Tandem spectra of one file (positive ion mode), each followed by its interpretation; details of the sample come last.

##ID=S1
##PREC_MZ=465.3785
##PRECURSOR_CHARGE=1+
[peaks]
83.0852 (12) C6H11+
85.1014 (41) C6H13+
87.0778 (12)
89.0597 (94)
99.1171 (25) C7H15+
101.0955 (11) C6H13O+
103.0751 (32) C5H11O2+
113.1330 (13) C8H17+
117.0905 (54) C6H13O2+
133.0847 (80)
134.0913 (10)
141.1641 (100) C10H21+
169.1940 (11)
177.1099 (30)
191.1244 (13)
195.1239 (16)
199.2028 (33)
200.2144 (11)
209.1364 (24)
213.2166 (12)
235.1537 (15) C11H23O5+
257.2488 (48)
267.1797 (15) C12H27O6+
271.2666 (22)
283.1769 (34)
297.1880 (10)
463.3015 (14)
465.3798 (50) C25H53O7+ (precursor)
ID: Ion C25H53O7+, likely [M+H]+ of C25H52O7; structure open. Likely class: Organooxygen compounds. Confidence 0.96. tR 6.7 min.
Chance of each structure for C25H52O7 [M+H]+: CCCCCCCCCCOCC(C)OCC(C)OCC(C)OCCOCCOCCO (in silico): 0.06; CCCCCCCCCCCCCOCCOCCOCCOCCOCCOCCO: 0.05; something else: 0.89

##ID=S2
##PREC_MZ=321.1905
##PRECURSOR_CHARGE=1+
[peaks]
99.0431 (3)
123.0427 (3)
123.0797 (3)
125.0943 (4)
133.1050 (3)
151.0980 (4)
161.0960 (2)
171.0976 (3)
189.1269 (2)
197.1037 (3)
206.0881 (2)
215.1282 (100) C11H19O4+
216.1301 (12)
230.0946 (2)
245.1548 (3)
259.1535 (4)
265.1426 (2)
284.1789 (3)
287.1620 (2)
303.1802 (42) C15H27O6+ (loss of H2O)
304.1884 (6)
319.1969 (3)
ID: Ion C15H29O7+, likely [M+H]+ of C15H28O7; structure open. Confidence 0.95. tR 3.3 min.
Chance of each structure for C15H28O7 [M+H]+: O=C(O)CCCCCCCC(=O)OCCOCCOCCO (in silico): 0.20; O=C(CCCCCCCC(=O)OCCOCCO)OCCO (in silico): 0.03; something else: 0.77

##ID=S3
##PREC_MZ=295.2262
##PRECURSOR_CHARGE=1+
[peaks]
79.0545 (5)
81.0700 (15) C6H9+
91.0548 (7) C7H7+
93.0693 (11) C7H9+
99.0811 (15) C6H11O+
107.0857 (9) C8H11+
108.0871 (6)
119.0882 (4)
121.0994 (9)
123.1166 (4)
135.1153 (11)
147.1190 (7)
149.1314 (5)
151.1104 (6)
161.1297 (9)
163.1129 (4)
179.1442 (79)
180.1448 (12)
189.1259 (4)
193.1609 (4)
221.1531 (4) C14H21O2+ (loss of C4H10O)
235.1701 (6) C15H23O2+ (loss of C3H8O)
249.2228 (4)
259.2040 (5)
277.2154 (100) C18H29O2+ (loss of H2O)
278.2180 (17)
293.2176 (5)
295.2265 (8) C18H31O3+ (precursor)
ID: FA 18:3;O, C18H30O3, [M+H]+ (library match). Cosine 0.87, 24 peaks. tR 5.9 min.

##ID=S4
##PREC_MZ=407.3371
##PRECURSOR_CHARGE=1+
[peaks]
85.1008 (14) C6H13+
89.0594 (83)
90.0628 (3)
97.1007 (2) C7H13+
99.1166 (9) C7H15+
107.0677 (4)
111.1167 (2) C8H15+
113.1333 (7) C8H17+
117.0908 (3) C6H13O2+
127.1477 (6) C9H19+
133.0853 (71)
134.0884 (4)
135.1028 (2)
151.0965 (6) C6H15O4+
169.1946 (17) C12H25+
177.1122 (29)
178.1176 (3)
195.1217 (3)
213.2220 (14)
221.1378 (4)
239.1494 (56) C10H23O6+
240.1552 (5)
257.2477 (15)
301.2721 (7)
363.3104 (6)
407.3370 (100) C22H47O6+ (precursor)
ID: Putatively Laureth-5 (C22H46O6, [M+H]+): C(CCCCCCC)CCCCOCCOCCOCCOCCOCCO The spectrum does not place double bonds or branches. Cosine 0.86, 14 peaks. tR 6.5 min.

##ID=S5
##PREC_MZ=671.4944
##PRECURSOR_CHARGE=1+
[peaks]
85.1013 (7) C6H13+
87.0438 (4) C4H7O2+
89.0592 (48) C4H9O2+
113.1316 (4) C8H17+
117.0910 (7) C6H13O2+
131.0699 (4) C6H11O3+
133.0855 (54) C6H13O3+
134.0895 (4)
161.1177 (4) C8H17O3+
169.1963 (6)
175.0975 (4)
177.1119 (37) C8H17O4+
178.1163 (5)
213.2209 (7) C14H29O+
221.1383 (14) C10H21O5+
257.2480 (21) C16H33O2+
258.2527 (6)
265.1662 (10)
301.2727 (21) C18H37O3+
302.2755 (5)
309.1913 (9) C14H29O7+
345.3004 (4) C20H41O4+
353.2174 (5) C16H33O8+
397.2439 (4) C18H37O9+
415.2542 (5) C18H39O10+
503.3049 (12) C22H47O12+
627.4610 (4)
671.4946 (100) C34H71O12+ (precursor)
ID: Ion C34H71O12+, likely [M+H]+ of C34H70O12; structure open. Likely class: Organooxygen compounds. Confidence 0.96. tR 6.4 min.
Chance of each structure for C34H70O12 [M+H]+: CCCCCCCCCCCCOCCOCCOCCOCCOCCOCCOCCOCCOCCOCCOCCO: 0.45; something else: 0.55

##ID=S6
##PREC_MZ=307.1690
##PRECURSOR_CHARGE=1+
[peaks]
95.0871 (8)
107.0492 (82) C7H7O+
115.0520 (9)
121.0644 (17) C8H9O+
127.0756 (7) C7H11O2+
131.0488 (92) C9H7O+
132.0545 (8)
133.0656 (43) C9H9O+
143.0531 (8)
147.0773 (13)
149.0989 (11)
153.0910 (13) C9H13O2+
158.0718 (15) C11H10O+•
159.0829 (25)
161.0881 (7)
167.1008 (7)
172.0855 (7)
173.0949 (42)
174.0957 (8)
179.1062 (13) C11H15O2+
187.1112 (29) C13H15O+
189.1235 (8)
205.1551 (9)
233.1588 (7)
247.1663 (9)
289.1841 (12)
291.1949 (9)
307.1693 (100) C21H23O2+ (precursor)
ID: Composition C21H23O2+; not identified further. May be an in-source fragment. Confidence 0.93. tR 3.5 min.

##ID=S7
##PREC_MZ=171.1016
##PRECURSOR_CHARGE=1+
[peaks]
79.0547 (10) C6H7+ (loss of C3H8O3)
81.0699 (8) C6H9+ (loss of C3H6O3)
83.0488 (4) C5H7O+ (loss of C4H8O2)
85.0648 (11) C5H9O+ (loss of C4H6O2)
91.0547 (5) C7H7+ (loss of C2H8O3)
93.0272 (2)
93.0683 (12)
95.0862 (4) C7H11+ (loss of C2H4O3)
97.1003 (5) C7H13+ (loss of C2H2O3)
99.0092 (3)
99.0438 (49) C5H7O2+ (loss of C4H8O)
101.0232 (22) C4H5O3+ (loss of C5H10)
107.0851 (35) C8H11+ (loss of CH2O2 + H2O)
109.0678 (3)
109.0986 (3)
111.0434 (42) C6H7O2+ (loss of C3H8O)
115.0383 (10) C5H7O3+ (loss of C4H8)
119.0337 (6)
125.0969 (21) C8H13O+ (loss of CH2O2)
135.0783 (7)
141.0546 (2) C7H9O3+ (loss of C2H6)
143.1068 (2) C8H15O2+ (loss of CO)
148.0755 (2)
153.0902 (22) C9H13O2+ (loss of H2O)
153.1209 (4)
155.0859 (2)
169.0600 (2)
171.1020 (100) C9H15O3+ (precursor)
ID: Composition C9H15O3+; not identified further. Confidence 1.00. tR 3.9 min.

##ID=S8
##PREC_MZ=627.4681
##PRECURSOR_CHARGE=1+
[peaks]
85.1010 (13) C6H13+
87.0434 (6) C4H7O2+
89.0591 (69) C4H9O2+
99.1157 (6)
113.1317 (5) C8H17+
117.0900 (7) C6H13O2+
133.0859 (63) C6H13O3+
134.0898 (5)
161.1165 (5) C8H17O3+
169.1953 (9) C12H25+
177.1125 (48) C8H17O4+
178.1156 (6)
213.2207 (10) C14H29O+
221.1387 (23) C10H21O5+
257.2486 (27) C16H33O2+
258.2513 (4)
265.1643 (12) C12H25O6+
301.2760 (23)
302.2772 (5)
309.1908 (7) C14H29O7+
353.2149 (5)
371.2280 (6) C16H35O9+
459.2790 (20) C20H43O11+
460.2805 (6)
539.4134 (5) C28H59O9+ (loss of C4H8O2)
545.4026 (4) C30H57O8+ (loss of C2H10O3)
583.4417 (4) C30H63O10+ (loss of C2H4O)
627.4667 (100) C32H67O11+ (precursor)
ID: Ion C32H67O11+, likely [M+H]+ of C32H66O11; structure open. Confidence 0.98. tR 6.4 min.
Chance of each structure for C32H66O11 [M+H]+: CCCCCCCCCCCCOCCOCCOCCOCCOCCOCCOCCOCCOCCOCCO: 0.46; something else: 0.54

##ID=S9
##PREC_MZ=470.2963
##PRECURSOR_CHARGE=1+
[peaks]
89.0586 (4)
97.0997 (2)
125.0961 (5) C8H13O+
133.0852 (4)
159.0779 (2)
189.1113 (3)
197.0988 (2)
197.1239 (2)
215.1281 (100) C11H19O4+
216.1289 (13)
259.1533 (8)
303.1826 (3)
347.2073 (3)
391.2383 (2)
435.2586 (38) C21H39O9+ (loss of H2O + NH3)
436.2649 (8)
453.2722 (28)
454.2732 (5)
467.2560 (11)
468.2509 (3)
468.2761 (4)
470.2908 (18) C21H44NO10+ (precursor)
ID: Ion C21H44NO10+, likely [M+NH4]+ of C21H40O10; structure open. Confidence 0.94. tR 3.6 min.
Chance of each structure for C21H40O10 [M+NH4]+: O=C(O)CCCCCCCC(=O)OCCOCCOCCOCCOCCOCCO (in silico): 0.17; something else: 0.83

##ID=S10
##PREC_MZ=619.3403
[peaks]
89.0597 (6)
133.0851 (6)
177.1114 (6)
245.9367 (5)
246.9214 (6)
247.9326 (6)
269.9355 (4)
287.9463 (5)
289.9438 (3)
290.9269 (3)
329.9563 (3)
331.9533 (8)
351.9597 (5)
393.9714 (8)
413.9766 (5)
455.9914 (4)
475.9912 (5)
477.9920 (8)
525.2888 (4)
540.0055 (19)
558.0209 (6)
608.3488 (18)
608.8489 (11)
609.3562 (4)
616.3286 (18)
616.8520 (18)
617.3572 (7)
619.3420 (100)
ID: No confident match or formula. tR 3.4 min.

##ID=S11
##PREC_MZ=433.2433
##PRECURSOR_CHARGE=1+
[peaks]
83.0834 (2)
97.0985 (6)
125.0960 (16) C8H13O+
153.0870 (2)
171.1009 (9) C9H15O3+
183.1008 (2)
189.1121 (20) C9H17O4+
215.1267 (2)
227.1280 (58) C12H19O4+
228.1304 (7)
245.1384 (100) C12H21O5+
246.1413 (8)
397.2254 (17)
399.2389 (3)
415.2323 (33) C21H35O8+ (loss of H2O)
416.2338 (8)
431.2062 (4)
431.2441 (7)
ID: Best ion formula, uncertain: C21H37O9+. tR 4.2 min.

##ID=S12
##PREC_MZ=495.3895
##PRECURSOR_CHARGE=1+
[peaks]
85.1010 (21) C6H13+
87.0434 (4)
89.0591 (100) C4H9O2+
90.0603 (3)
99.1151 (7)
113.1320 (5) C8H17+
117.0900 (10) C6H13O2+
127.1473 (5) C9H19+
131.0708 (4)
133.0856 (89) C6H13O3+
134.0886 (5)
169.1943 (12) C12H25+
177.1127 (54) C8H17O4+
178.1167 (5)
213.2217 (16)
221.1381 (14) C10H21O5+
239.1494 (7) C10H23O6+
257.2475 (28) C16H33O2+
258.2505 (3)
283.1755 (8) C12H27O7+
301.2727 (12)
302.2774 (3)
309.1904 (3)
327.2017 (32) C14H31O8+
328.2048 (6)
407.3336 (4)
451.3615 (5)
495.3890 (81) C26H55O8+ (precursor)
ID: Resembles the [M+H]+ spectrum of Laureth-5 (CCCCCCCCCCCCOCCOCCOCCOCCOCCO, m/z 407.3367); the precursor differs by +C4H8O2. (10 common, 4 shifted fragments) Ion C26H55O8+, neutral C26H54O8. The formula is firmer than the structure. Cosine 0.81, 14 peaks. tR 6.5 min.

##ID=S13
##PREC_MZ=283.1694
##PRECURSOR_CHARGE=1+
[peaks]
77.0408 (7)
81.0733 (8)
83.0862 (7) C6H11+
95.0822 (8)
107.0495 (100) C7H7O+
107.0714 (7)
107.0902 (15)
108.0516 (18)
121.1031 (11)
133.1016 (12) C10H13+
140.0575 (9)
144.0557 (7)
147.0801 (15) C10H11O+
164.0587 (8)
183.0938 (7)
189.0416 (9)
189.1212 (10)
195.1337 (7)
205.0052 (8)
217.0806 (8)
221.1223 (9)
223.1704 (11)
224.0973 (7)
227.0593 (7)
247.1164 (10)
248.1642 (8)
267.1391 (7) C18H19O2+ (loss of CH4)
267.1660 (8)
ID: Composition C19H23O2+; not identified further. Confidence 0.91. tR 4.2 min.

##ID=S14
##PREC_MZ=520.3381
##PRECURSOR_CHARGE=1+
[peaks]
89.0605 (4)
93.0666 (3)
104.1064 (12) C5H14NO+
109.1023 (4)
123.1136 (3)
124.0801 (4)
125.0951 (6) C8H13O+
127.1099 (5)
146.0949 (3)
147.1186 (3)
165.1316 (3)
181.1223 (4) C11H17O2+
184.0745 (42)
185.0738 (5)
187.0996 (4)
240.2347 (6)
263.2371 (4) C18H31O+
307.2652 (5)
472.1774 (3)
501.3239 (4)
503.3300 (7)
505.3719 (4)
517.3132 (11)
517.3660 (13)
517.8136 (9)
518.3278 (12)
518.3794 (4)
520.3400 (100) C26H51NO7P+ (precursor)
ID: Lipid: LPC 18:2 (C26H50NO7P, [M+H]+). The chain is known only by its carbons and double bonds. tR 5.8 min.

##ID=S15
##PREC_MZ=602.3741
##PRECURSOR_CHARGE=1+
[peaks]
89.0611 (9)
125.0944 (6)
133.0861 (13) C6H13O3+
151.1135 (6)
167.0718 (5)
171.0984 (5)
177.1114 (4) C8H17O4+
184.0741 (6)
197.1134 (4)
215.1271 (100) C11H19O4+
216.1318 (10)
259.1528 (21) C13H23O5+
271.1619 (4)
303.1822 (14) C18H25NO3+•
347.2063 (7)
391.2335 (5)
567.3349 (21) C27H51O12+ (loss of H2O + NH3)
567.3770 (7)
568.3453 (7)
581.3055 (6)
585.3502 (17) C27H53O13+ (loss of NH3)
586.3564 (10)
599.2723 (5)
599.3082 (5)
599.3659 (7)
600.3150 (7)
600.3631 (6)
602.3747 (87) C27H56NO13+ (precursor)
ID: Ion C27H56NO13+, likely [M+NH4]+ of C27H52O13; structure open. Confidence 0.93. tR 3.7 min.
Chance of each structure for C27H52O13 [M+NH4]+: O=C(O)CCCCCCCC(=O)OCCOCCOCCOCCOCCOCCOCCOCCOCCO (in silico): 0.19; something else: 0.81

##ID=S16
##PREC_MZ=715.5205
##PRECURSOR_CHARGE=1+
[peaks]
85.1008 (11) C6H13+
89.0595 (52) C4H9O2+
117.0922 (6)
127.1488 (6) C9H19+
133.0857 (62) C6H13O3+
134.0889 (5)
161.1176 (4) C8H17O3+
169.1950 (7) C12H25+
175.0974 (5) C8H15O4+
177.1125 (42) C8H17O4+
213.2198 (10)
221.1378 (17) C10H21O5+
239.1478 (4) C10H23O6+
257.2486 (21) C16H33O2+
258.2499 (6)
265.1648 (12) C12H25O6+
283.1740 (4) C12H27O7+
301.2738 (22) C18H37O3+
302.2753 (6)
309.1912 (11) C14H29O7+
327.2020 (4) C14H31O8+
353.2143 (7)
441.2725 (4)
459.2814 (4) C20H43O11+
547.3319 (12) C24H51O13+
548.3373 (5)
671.4922 (4) C34H71O12+ (loss of C2H4O)
715.5201 (100) C36H75O13+ (precursor)
ID: Ion C36H75O13+, likely [M+H]+ of C36H74O13; structure open. Confidence 0.96. tR 6.4 min.
Chance of each structure for C36H74O13 [M+H]+: CCCCCCCCCCCCOCCOCCOCCOCCOCCOCCOCCOCCOCCOCCOCCOCCO: 0.30; something else: 0.70

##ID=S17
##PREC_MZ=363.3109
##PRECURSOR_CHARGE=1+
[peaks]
85.1007 (20)
89.0593 (85)
90.0627 (4)
99.1165 (9)
107.0707 (15)
113.1325 (4)
127.1477 (4)
133.0860 (70)
134.0904 (3)
141.1644 (2)
151.0968 (11) C6H15O4+
169.1949 (9) C12H25+
177.1120 (26)
195.1225 (97) C8H19O5+
196.1270 (11)
213.2204 (5) C14H29O+
257.2474 (9) C16H33O2+
301.2752 (4)
319.2842 (4) C18H39O4+ (loss of C2H4O)
363.3100 (100) C20H43O5+ (precursor)
ID: [M+H]+ of C20H42O5. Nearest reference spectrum 3,6,9,12-Tetraoxatetracosan-1-ol, C(COCCOCCOCCCCCCCCCCCC)OCCO; the fit is partial, so an isomer is as likely. Chain isomers are possible. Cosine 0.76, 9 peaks. tR 6.5 min.

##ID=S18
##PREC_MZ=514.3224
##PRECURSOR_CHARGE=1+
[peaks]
85.0626 (3)
89.0576 (6)
97.1011 (3)
101.0591 (3)
109.0620 (3)
125.0969 (7) C8H13O+
127.1124 (3)
133.0837 (5)
133.1047 (3)
177.1118 (4)
205.1199 (3)
215.1274 (100) C11H19O4+
216.1305 (10)
259.1545 (13) C13H23O5+
303.1789 (11)
347.2053 (6)
384.2114 (3)
391.2306 (3)
435.2566 (3)
477.3182 (3)
479.2842 (24) C23H43O10+ (loss of H2O + NH3)
480.2907 (6)
497.2978 (33) C23H45O11+ (loss of NH3)
498.2936 (7)
511.2682 (5)
511.6079 (5)
512.2836 (4)
514.3213 (29) C23H48NO11+ (precursor)
ID: Ion C23H48NO11+, likely [M+NH4]+ of C23H44O11; structure open. Confidence 0.91. tR 3.6 min.
Chance of each structure for C23H44O11 [M+NH4]+: O=C(O)CCCCCCCC(=O)OCCOCCOCCOCCOCCOCCOCCO (in silico): 0.20; something else: 0.80

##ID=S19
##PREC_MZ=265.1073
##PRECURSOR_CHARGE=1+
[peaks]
115.0550 (8) C9H7+
117.0683 (5)
130.0400 (2)
145.0639 (24) C10H9O+
146.0688 (4)
147.0465 (4)
155.0623 (3)
156.0551 (7)
159.0755 (3)
160.0517 (4)
167.0685 (3)
173.0598 (83) C11H9O2+ (loss of C3H8O3)
174.0631 (11)
175.0775 (3)
187.0713 (3)
190.0626 (46) C11H10O3+•
191.0684 (8)
202.0676 (2)
203.0709 (16) C12H11O3+ (loss of C2H6O2)
205.0858 (100) C12H13O3+ (loss of C2H4O2)
206.0922 (10)
209.1155 (5)
217.0848 (32)
218.0906 (12)
223.0939 (9)
235.0968 (7) C13H15O4+ (loss of CH2O)
249.1496 (5)
265.1078 (5) C14H17O5+ (precursor)
ID: Composition C14H17O5+; not identified further. Confidence 1.00. tR 2.9 min.

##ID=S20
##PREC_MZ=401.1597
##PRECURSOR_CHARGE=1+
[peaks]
87.0439 (8) C4H7O2+
89.0591 (100) C4H9O2+
90.0633 (7)
101.0593 (8) C5H9O2+
133.0860 (81) C6H13O3+
134.0912 (5)
145.0853 (14) C7H13O3+
161.1009 (6)
167.0702 (22) C9H11O3+
170.1069 (5)
177.1122 (30) C8H17O4+
189.1112 (8) C9H17O4+
195.1242 (5)
205.0860 (5) C12H13O3+
217.0861 (19) C13H13O3+
221.1372 (5)
233.1362 (6)
236.1421 (5)
239.1496 (6)
247.0955 (5) C14H15O4+
283.1797 (7)
315.0845 (4)
330.1082 (10)
331.1136 (5)
351.1207 (5)
383.1484 (16) C22H23O6+ (loss of H2O)
399.2091 (16)
401.1579 (20) C22H25O7+ (precursor)
ID: Composition C22H25O7+; not identified further. Confidence 0.90. tR 2.9 min.
Chance of each structure for C22H26O8 [M+H-H2O]+: syringaresinol, COc1cc(C2OCC3C(c4cc(OC)c(O)c(OC)c4)OCC23)cc(OC)c1O: 0.13; something else: 0.87

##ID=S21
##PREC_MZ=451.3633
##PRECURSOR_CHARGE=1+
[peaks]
85.1005 (17) C6H13+
89.0592 (95)
90.0628 (4)
91.0756 (2)
99.1162 (9) C7H15+
107.0691 (3)
113.1327 (8) C8H17+
117.0908 (3) C6H13O2+
133.0858 (91)
134.0877 (5)
169.1942 (16) C12H25+
170.1982 (3)
177.1118 (52)
178.1142 (3)
195.1230 (6) C8H19O5+
213.2207 (13) C14H29O+
221.1379 (9)
239.1503 (7)
257.2472 (27)
258.2489 (4)
283.1752 (53) C12H27O7+
284.1813 (3)
301.2753 (7)
363.3129 (4)
375.3297 (3)
403.3166 (3)
407.3383 (5) C22H47O6+ (loss of C2H4O)
451.3643 (100) C24H51O7+ (precursor)
ID: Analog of Laureth-5 (CCCCCCCCCCCCOCCOCCOCCOCCOCCO); mass difference +44.0262, +C2H4O. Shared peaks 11, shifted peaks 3. That gives C24H50O7 ([M+H]+). The scaffold is a hypothesis. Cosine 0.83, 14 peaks. tR 6.5 min.

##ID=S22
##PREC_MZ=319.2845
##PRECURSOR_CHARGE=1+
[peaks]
85.1013 (21) C6H13+
89.0593 (100)
90.0619 (4)
95.0833 (2)
97.1018 (6) C7H13+
99.1137 (9)
107.0710 (11) C4H11O3+
109.0967 (2)
113.1315 (9) C8H17+
133.0859 (31)
134.0876 (4)
151.0960 (92) C6H15O4+
152.0990 (14)
169.1986 (5)
185.0829 (2)
187.1541 (2)
258.2557 (3)
271.2010 (3)
317.2926 (3)
319.2872 (13) C18H39O4+ (precursor)
ID: Level 3: C18H38O4 | [M+H]+ | Triethylene Glycol Monododecyl Ether or isomer | CCCCCCCCCCCCOCCOCCOCCO Chain, branch and double-bond positions are not determined. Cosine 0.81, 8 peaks. tR 6.5 min.
